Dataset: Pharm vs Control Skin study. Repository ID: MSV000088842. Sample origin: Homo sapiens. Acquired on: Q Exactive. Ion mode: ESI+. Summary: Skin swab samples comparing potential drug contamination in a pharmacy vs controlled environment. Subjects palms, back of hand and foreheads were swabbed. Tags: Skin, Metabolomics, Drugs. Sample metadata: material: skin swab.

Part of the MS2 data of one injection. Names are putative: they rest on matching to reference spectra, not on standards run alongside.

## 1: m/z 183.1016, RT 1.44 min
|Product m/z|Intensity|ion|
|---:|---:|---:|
|183.102|42|C10H15O3+ (precursor)|
|165.091|78|C10H13O2+ (loss of H2O)|
|165.055|7||
|155.107|24|C9H15O2+ (loss of CO)|
|147.081|24|C10H11O+ (loss of 2 H2O)|
|141.091|11|C8H13O2+ (loss of C2H2O)|
|137.096|60|C9H13O+ (loss of CH2O2)|
|137.060|9|C8H9O2+ (loss of C2H6O)|
|133.028|26||
|127.075|13|C7H11O2+ (loss of C3H4O)|
|125.060|100|C7H9O2+ (loss of C3H6O)|
|123.081|60|C8H11O+ (loss of C2H4O2)|
|119.086|19|C9H11+ (loss of CH2O2 + H2O)|
|109.101|15|C8H13+ (loss of C2H2O3)|
|109.065|4|C7H9O+ (loss of C3H6O2)|
|105.070|5|C8H9+ (loss of C2H6O3)|
|101.060|6|C5H9O2+ (loss of C5H6O)|
|99.044|72|C5H7O2+ (loss of C5H8O)|
|97.065|42|C6H9O+ (loss of C4H6O2)|
|95.086|36|C7H11+ (loss of C3H4O3)|
|95.049|6|C6H7O+ (loss of C4H8O2)|
|93.070|37|C7H9+ (loss of C3H6O3)|
|85.065|4||
|85.029|4||
|83.049|4|C5H7O+|
|81.070|15|C6H9+|
|79.054|4||
|71.049|14|C4H7O+|
|67.055|5|C5H7+|
|55.055|4|C4H7+|
Result: Ion formula C10H15O3+; adduct and structure open.

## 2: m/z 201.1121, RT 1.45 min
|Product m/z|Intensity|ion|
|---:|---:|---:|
|183.102|60|C10H15O3+ (loss of H2O)|
|165.091|36|C10H13O2+ (loss of 2 H2O)|
|155.107|28|C9H15O2+ (loss of CH2O2)|
|147.081|8|C10H11O+ (loss of 3 H2O)|
|141.091|14|C8H13O2+ (loss of C2H4O2)|
|137.096|23|C9H13O+ (loss of CH2O2 + H2O)|
|127.075|19|C7H11O2+ (loss of C3H6O2)|
|125.060|14|C7H9O2+ (loss of C3H8O2)|
|123.081|17|C8H11O+ (loss of C2H6O3)|
|119.086|8|C9H11+ (loss of CH6O4)|
|109.101|6|C8H13+ (loss of C2H4O4)|
|99.044|100|C5H7O2+|
|97.065|6|C6H9O+|
|95.086|12|C7H11+|
|95.049|3||
|93.070|7|C7H9+|
|81.070|7|C6H9+|
|71.049|8|C4H7O+|
Result: Likely formula C10H16O4 ([M+H]+, ion C10H17O4+).
Possible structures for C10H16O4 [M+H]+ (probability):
- 6,9-dioxo-decanoic acid, CC(=O)CCC(=O)CCCCC(=O)O 31%
- other 69%

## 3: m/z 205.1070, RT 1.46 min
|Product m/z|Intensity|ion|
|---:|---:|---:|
|187.097|20|C9H15O4+ (loss of H2O)|
|169.086|29|C9H13O3+ (loss of 2 H2O)|
|151.075|52|C9H11O2+ (loss of 3 H2O)|
|146.061|4||
|141.091|18|C8H13O2+ (loss of CH2O2 + H2O)|
|123.081|100|C8H11O+ (loss of CH6O4)|
|105.070|8|C8H9+|
|95.086|21|C7H11+|
|91.890|3||
|81.070|15|C6H9+|
|79.055|6|C6H7+|
Result: Likely formula C9H16O5 ([M+H]+, ion C9H17O5+).
Possible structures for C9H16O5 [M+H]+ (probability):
- 4-hydroxynonanedioic acid, O=C(O)CCCCC(O)CCC(=O)O 15%
- 3-hydroxynonanedioic acid, O=C(O)CCCCCC(O)CC(=O)O (in silico) 8%
- 2-hydroxynonanedioic acid, O=C(O)CCCCCCC(O)C(=O)O 7%
- other 70%

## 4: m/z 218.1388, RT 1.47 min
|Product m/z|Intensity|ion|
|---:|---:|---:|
|183.102|100|C10H15O3+ (loss of H2O + NH3)|
|165.091|28|C10H13O2+ (loss of 2 H2O + NH3)|
|155.107|14|C9H15O2+ (loss of CH5NO2)|
|141.091|5|C8H13O2+ (loss of C2H7NO2)|
|137.096|7|C9H13O+ (loss of CH7NO3)|
|127.075|7|C7H11O2+ (loss of C3H9NO2)|
|125.060|4||
|123.081|7|C8H11O+ (loss of C2H9NO3)|
|119.086|3||
|99.044|29|C5H7O2+|
|95.086|3||
Result: Ion formula C10H20NO4+; adduct and structure open.

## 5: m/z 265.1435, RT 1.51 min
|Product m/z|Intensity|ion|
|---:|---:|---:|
|265.144|100|C15H21O4+ (precursor)|
|247.132|68|C15H19O3+ (loss of H2O)|
|235.133|20|C14H19O3+ (loss of CH2O)|
|229.123|46|C15H17O2+ (loss of 2 H2O)|
|219.138|24|C14H19O2+ (loss of CH2O2)|
|217.121|30||
|211.112|35|C15H15O+ (loss of 3 H2O)|
|203.106|59|C13H15O2+ (loss of C2H6O2)|
|201.127|67|C14H17O+ (loss of CH2O2 + H2O)|
|193.086|27|C11H13O3+ (loss of C4H8O)|
|189.091|24|C12H13O2+ (loss of C3H8O2)|
|187.112|55|C13H15O+ (loss of C2H6O3)|
|175.112|54|C12H15O+ (loss of C3H6O3)|
|175.076|84|C11H11O2+ (loss of C4H10O2)|
|173.096|41|C12H13O+ (loss of C3H8O3)|
|165.091|67|C10H13O2+|
|161.096|45|C11H13O+|
|159.117|42|C12H15+|
|159.081|20|C11H11O+|
|149.097|24|C10H13O+|
|147.080|46|C10H11O+|
|145.102|49|C11H13+|
|137.096|24|C9H13O+|
|135.080|76|C9H11O+|
|131.086|28|C10H11+|
|123.081|21|C8H11O+|
|123.044|23|C7H7O2+|
|121.065|23|C8H9O+|
|120.081|21||
|119.086|62|C9H11+|
|109.065|45|C7H9O+|
|105.070|43|C8H9+|
|95.049|40|C6H7O+|
|93.070|45|C7H9+|
|81.070|20|C6H9+|
|69.034|25|C4H5O+|
Result: Ion C15H21O4+; neutral C15H20O4, RDBE 6; structure open.

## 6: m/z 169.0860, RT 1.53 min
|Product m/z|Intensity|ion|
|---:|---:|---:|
|169.086|8|C9H13O3+ (precursor)|
|154.026|5||
|151.076|28|C9H11O2+ (loss of H2O)|
|141.091|4||
|141.055|100|C7H9O3+ (loss of C2H4)|
|127.075|4||
|126.031|20|C6H6O3+•|
|125.060|4||
|123.117|4||
|123.080|60|C8H11O+ (loss of CH2O2)|
|111.044|36|C6H7O2+ (loss of C3H6O)|
|111.007|3||
|109.065|79|C7H9O+ (loss of C2H4O2)|
|109.029|40|C6H5O2+ (loss of C3H8O)|
|107.086|5|C8H11+ (loss of CH2O3)|
|105.070|9|C8H9+ (loss of CH2O2 + H2O)|
|97.065|3||
|95.086|28|C7H11+ (loss of C2H2O3)|
|83.049|4||
|81.070|27|C6H9+ (loss of C3H4O3)|
|81.034|6|C5H5O+ (loss of C4H8O2)|
|79.055|10|C6H7+ (loss of C3H6O3)|
Result: Ion formula C9H13O3+; adduct and structure open. Possibly formed in the source.

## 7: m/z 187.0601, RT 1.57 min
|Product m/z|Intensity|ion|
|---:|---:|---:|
|187.061|3|C8H11O5+ (precursor)|
|169.086|10||
|155.060|6||
|155.034|100|C7H7O4+ (loss of CH4O)|
|151.076|13||
|141.091|11||
|141.055|24|C7H9O3+ (loss of CH2O2)|
|127.075|16||
|127.039|49|C6H7O3+ (loss of C2H4O2)|
|123.116|4||
|123.081|46||
|113.023|13|C5H5O3+ (loss of C3H6O2)|
|111.044|5|C6H7O2+ (loss of C2H4O3)|
|109.065|8|C7H9O+ (loss of CH2O4)|
|109.029|7|C6H5O2+ (loss of C2H6O3)|
|105.070|7||
|99.081|12|C6H11O+ (loss of C2O4)|
|99.044|5|C5H7O2+ (loss of C3H4O3)|
|99.008|5|C4H3O3+ (loss of C4H8O2)|
|97.065|4|C6H9O+ (loss of C2H2O4)|
|95.086|19||
|85.065|4|C5H9O+|
|81.070|31|C6H9+|
|79.054|6|C6H7+|
|71.049|6|C4H7O+|
|69.070|4||
Result: Likely formula C8H10O5 ([M+H]+, ion C8H11O5+).
Possible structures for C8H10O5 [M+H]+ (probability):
- methyl 2-(3-methoxy-5-oxo-2H-furan-2-yl)acetate, COC(=O)CC1OC(=O)C=C1OC 18%
- other 82%

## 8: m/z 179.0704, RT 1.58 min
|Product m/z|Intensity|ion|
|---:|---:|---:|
|179.071|11|C10H11O3+ (precursor)|
|161.096|11||
|161.080|7||
|161.060|5|C10H9O2+ (loss of H2O)|
|151.112|8||
|151.076|7|C9H11O2+ (loss of CO)|
|147.044|100|C9H7O2+ (loss of CH4O)|
|137.096|9||
|137.060|5|C8H9O2+ (loss of C2H2O)|
|133.101|17||
|121.065|5|C8H9O+ (loss of C2H2O2)|
|119.086|7||
|119.049|35|C8H7O+ (loss of C2H4O2)|
|109.102|3||
|109.065|7|C7H9O+ (loss of C3H2O2)|
|107.086|3||
|107.049|6|C7H7O+ (loss of C3H4O2)|
|105.070|9|C8H9+ (loss of C2H2O3)|
|97.029|4||
|95.049|3||
|93.070|3||
|91.054|4||
|81.070|4||
|71.050|5|C4H7O+|
Result: Ion formula C10H11O3+; adduct and structure open.

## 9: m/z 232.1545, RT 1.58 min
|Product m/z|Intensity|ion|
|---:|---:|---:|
|197.117|28|C11H17O3+ (loss of H2O + NH3)|
|179.107|100|C11H15O2+ (loss of 2 H2O + NH3)|
|161.097|15|C11H13O+ (loss of H9NO3)|
|151.112|4||
|137.096|5|C9H13O+ (loss of C2H9NO3)|
|107.050|9|C7H7O+|
|95.049|5|C6H7O+|
|71.049|6|C4H7O+|
|54.975|4||
|51.965|3||
Result: Ion formula C11H22NO4+; adduct and structure open.

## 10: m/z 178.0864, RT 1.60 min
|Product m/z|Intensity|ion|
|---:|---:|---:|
|178.086|100|C10H12NO2+ (precursor)|
|160.076|53|C10H10NO+ (loss of H2O)|
|134.097|13|C9H12N+ (loss of CO2)|
|132.081|11|C9H10N+ (loss of CH2O2)|
|117.057|4||
|91.890|2||
Result: Likely formula C10H11NO2 ([M+H]+, ion C10H12NO2+).
Possible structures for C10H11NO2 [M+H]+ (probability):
- CN1CC23CC1C=CC2=CC(=O)O3 6%
- 3-(methylaminomethyl)-3H-2-benzofuran-1-one, CNCC1OC(=O)c2ccccc21 6%
- other 88%

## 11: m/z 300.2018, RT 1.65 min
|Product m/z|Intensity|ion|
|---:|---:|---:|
|283.175|40|C12H27O7+ (loss of NH3)|
|177.112|15||
|133.086|53|C6H13O3+|
|89.060|100|C4H9O2+|
Result: C12H26O7, seen as [M+NH4]+; assigned to Hexaethylene glycol, OCCOCCOCCOCCOCCOCCO. Class: Organooxygen compounds.
Possible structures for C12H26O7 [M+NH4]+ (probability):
- Hexaethylene glycol, OCCOCCOCCOCCOCCOCCO 95%
- other 5%

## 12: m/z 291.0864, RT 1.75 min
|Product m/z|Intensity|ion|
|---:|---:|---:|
|291.086|5|C15H15O6+ (precursor)|
|207.066|11|C11H11O4+ (loss of C4H4O2)|
|179.070|3|C10H11O3+|
|165.055|18|C9H9O3+|
|161.060|4|C10H9O2+|
|151.039|6|C8H7O3+|
|147.044|14|C9H7O2+|
|139.039|100|C7H7O3+|
|123.044|56|C7H7O2+|
Result: Putatively epicatechin (C15H14O6, [M+H]+): Oc1cc(O)c2c(c1)OC(c1ccc(O)c(O)c1)C(O)C2 Could also be 3`,4,4`,5,7-Pentahydroxyflavan (Oc1cc(O)c2c(c1)OC(c1ccc(O)c(O)c1)CC2O).

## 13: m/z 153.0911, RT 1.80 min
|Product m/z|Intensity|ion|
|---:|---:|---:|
|153.091|7|C9H13O2+ (precursor)|
|135.081|5|C9H11O+ (loss of H2O)|
|125.096|3||
|125.060|14|C7H9O2+ (loss of C2H4)|
|111.080|7|C7H11O+ (loss of C2H2O)|
|111.044|11|C6H7O2+ (loss of C3H6)|
|109.065|4||
|107.086|10|C8H11+ (loss of CH2O2)|
|95.049|100|C6H7O+ (loss of C3H6O)|
|93.070|11|C7H9+ (loss of C2H4O2)|
|81.070|4|C6H9+ (loss of C3H4O2)|
|79.054|5|C6H7+ (loss of C3H6O2)|
|67.055|3||
Result: Ion formula C9H13O2+; adduct and structure open.

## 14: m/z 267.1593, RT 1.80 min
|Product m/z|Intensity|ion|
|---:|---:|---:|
|267.160|39|C15H23O4+ (precursor)|
|249.149|36|C15H21O3+ (loss of H2O)|
|209.117|60|C12H17O3+ (loss of C3H6O)|
|207.100|50||
|201.907|15||
|133.086|41||
|123.080|22|C8H11O+|
|111.080|17|C7H11O+|
|99.044|31|C5H7O2+|
|95.086|18|C7H11+|
|89.060|100||
|76.981|13||
|73.029|71|C3H5O2+|
Result: Ion formula C15H23O4+; adduct and structure open.

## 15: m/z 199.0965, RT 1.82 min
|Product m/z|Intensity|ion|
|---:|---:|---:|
|199.097|7|C10H15O4+ (precursor)|
|181.122|4||
|181.086|100|C10H13O3+ (loss of H2O)|
|163.076|45|C10H11O2+ (loss of 2 H2O)|
|155.070|4||
|153.091|23|C9H13O2+ (loss of CH2O2)|
|141.055|6|C7H9O3+ (loss of C3H6O)|
|140.047|10|C7H8O3+•|
|139.075|25|C8H11O2+ (loss of C2H4O2)|
|135.080|50|C9H11O+ (loss of CH2O2 + H2O)|
|123.080|4||
|123.044|6|C7H7O2+ (loss of C3H8O2)|
|121.065|12|C8H9O+ (loss of C2H6O3)|
|117.070|6|C9H9+ (loss of CH6O4)|
|111.081|28|C7H11O+ (loss of C3H4O3)|
|109.065|4||
|107.086|9|C8H11+ (loss of C2H4O4)|
|99.044|35|C5H7O2+|
|97.065|16|C6H9O+|
|95.049|75|C6H7O+|
|93.070|23|C7H9+|
|83.049|5|C5H7O+|
|79.054|4||
|71.050|6|C4H7O+|
|55.018|3||
Result: Likely formula C10H14O4 ([M+H]+, ion C10H15O4+).

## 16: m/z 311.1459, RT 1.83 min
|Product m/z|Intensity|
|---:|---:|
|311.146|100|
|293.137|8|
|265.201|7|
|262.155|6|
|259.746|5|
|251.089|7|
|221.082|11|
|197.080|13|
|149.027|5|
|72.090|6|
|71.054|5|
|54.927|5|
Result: Not annotated.

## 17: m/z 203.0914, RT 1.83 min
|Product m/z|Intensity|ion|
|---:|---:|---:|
|167.071|26|C9H11O3+ (loss of 2 H2O)|
|149.096|3||
|139.076|100|C8H11O2+ (loss of CH2O2 + H2O)|
|129.018|4|C5H5O4+ (loss of C4H10O)|
|125.096|3||
|121.101|6||
|121.065|5|C8H9O+ (loss of CH6O4)|
|111.081|20|C7H11O+ (loss of C2H4O4)|
|107.086|9|C8H11+ (loss of CH4O5)|
|93.070|17|C7H9+|
|83.086|6|C6H11+|
|83.049|4||
|81.070|3||
|79.054|4|C6H7+|
|55.055|4|C4H7+|
Result: Likely formula C9H14O5 ([M+H]+, ion C9H15O5+).

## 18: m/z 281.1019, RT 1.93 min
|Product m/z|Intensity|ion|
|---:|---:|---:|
|281.101|35|C14H17O6+ (precursor)|
|263.122|10||
|263.091|100|C14H15O5+ (loss of H2O)|
|251.091|8|C13H15O5+ (loss of CH2O)|
|250.084|8||
|235.097|19|C13H15O4+ (loss of CH2O2)|
|235.060|7|C12H11O5+ (loss of C2H6O)|
|234.089|8||
|223.139|7||
|223.095|17||
|221.081|52|C12H13O4+ (loss of C2H4O2)|
|220.073|15|C12H12O4+•|
|219.100|6||
|219.065|7|C12H11O4+ (loss of C2H6O2)|
|209.080|16|C11H13O4+ (loss of C3H4O2)|
|206.057|8||
|204.078|26|C12H12O3+•|
|195.102|9|C11H15O3+ (loss of C3H2O3)|
|191.070|15|C11H11O3+ (loss of C3H6O3)|
|187.075|8|C12H11O2+ (loss of C2H6O4)|
|181.086|8|C10H13O3+|
|178.061|7||
|175.075|7||
|166.063|7||
|159.080|17|C11H11O+|
|141.054|6|C7H9O3+|
|131.085|8|C10H11+|
|127.039|26|C6H7O3+|
|126.914|6||
|123.080|7|C8H11O+|
|109.065|8|C7H9O+|
|103.076|7|C5H11O2+|
|99.044|9|C5H7O2+|
|81.034|76|C5H5O+|
|69.034|17|C4H5O+|
|55.018|16|C3H3O+|
Result: Ion formula C14H17O6+; adduct and structure open.
